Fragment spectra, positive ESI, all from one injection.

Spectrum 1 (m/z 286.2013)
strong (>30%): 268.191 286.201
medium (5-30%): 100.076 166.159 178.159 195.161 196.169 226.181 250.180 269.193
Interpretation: Composition C15H28NO4+; not identified further. (p = 0.98). RT 182 s.
Fragment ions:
100.076 C5H10NO+
166.159 C11H20N+
178.159 C12H20N+
196.169 C12H22NO+ (C3H6O3 lost)
250.180 C15H24NO2+ (2 H2O lost)
268.191 C15H26NO3+ (H2O lost)
286.201 C15H28NO4+ (precursor)

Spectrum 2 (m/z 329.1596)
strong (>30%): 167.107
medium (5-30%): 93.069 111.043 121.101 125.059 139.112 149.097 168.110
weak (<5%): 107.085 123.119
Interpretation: Composition C16H25O7+; not identified further. (p = 0.97). RT 184 s.
Fragment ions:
93.069 C7H9+
107.085 C8H11+
111.043 C6H7O2+
121.101 C9H13+
125.059 C7H9O2+
139.112 C9H15O+
167.107 C10H15O2+

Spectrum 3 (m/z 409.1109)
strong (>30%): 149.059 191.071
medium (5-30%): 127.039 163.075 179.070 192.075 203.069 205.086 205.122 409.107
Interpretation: Unassigned. RT 188 s.

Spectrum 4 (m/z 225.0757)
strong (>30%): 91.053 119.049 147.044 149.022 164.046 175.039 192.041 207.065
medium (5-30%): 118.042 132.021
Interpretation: Formula C11H12O5, ion [M+H]+. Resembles Sinapic acid (COc1cc(C=CC(=O)O)cc(OC)c1O) but not peak for peak; possibly an isomer. RT 189 s.
Fragment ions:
91.053 C7H7+
118.042 C8H6O+•
119.049 C8H7O+
147.044 C9H7O2+ (C2H6O3 lost)
175.039 C10H7O3+ (CH6O2 lost)
192.041 C10H8O4+•
207.065 C11H11O4+ (H2O lost)

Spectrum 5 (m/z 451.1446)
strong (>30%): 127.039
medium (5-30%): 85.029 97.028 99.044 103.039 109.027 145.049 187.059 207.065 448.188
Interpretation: Composition C18H27O13+; not identified further. (p = 1.00). RT 193 s.
Fragment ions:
85.029 C4H5O2+
97.028 C5H5O2+
99.044 C5H7O2+
103.039 C4H7O3+
109.027 C6H5O2+
127.039 C6H7O3+
145.049 C6H9O4+
187.059 C8H11O5+
207.065 C11H11O4+

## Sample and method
Source given for the study: food metagenome
Mass spectrometer: maXis
Preparation in this study: Standard ethanol extraction; C18 reversed-phase UHPLC; Bruker maXis Impact QTOF, positive polarity data-dependent LC-MS/MS.
Study design: Global FoodOmics survey of fruit and vegetable metabolomes from many different foods, extracted with ethanol and profiled by untargeted LC-MS/MS. Each food item is a separate sample, with blanks and a standard mix as controls.
Extract: ethanol
Material: polluted grapefruit outer skin, washed, unexposed to air
Method: dilution 1x
Dataset: GFOP - Food - Plate16 fruit/veg
Tags: Global FoodOmics, GFOP, food, fruit, vegetable, metabolome
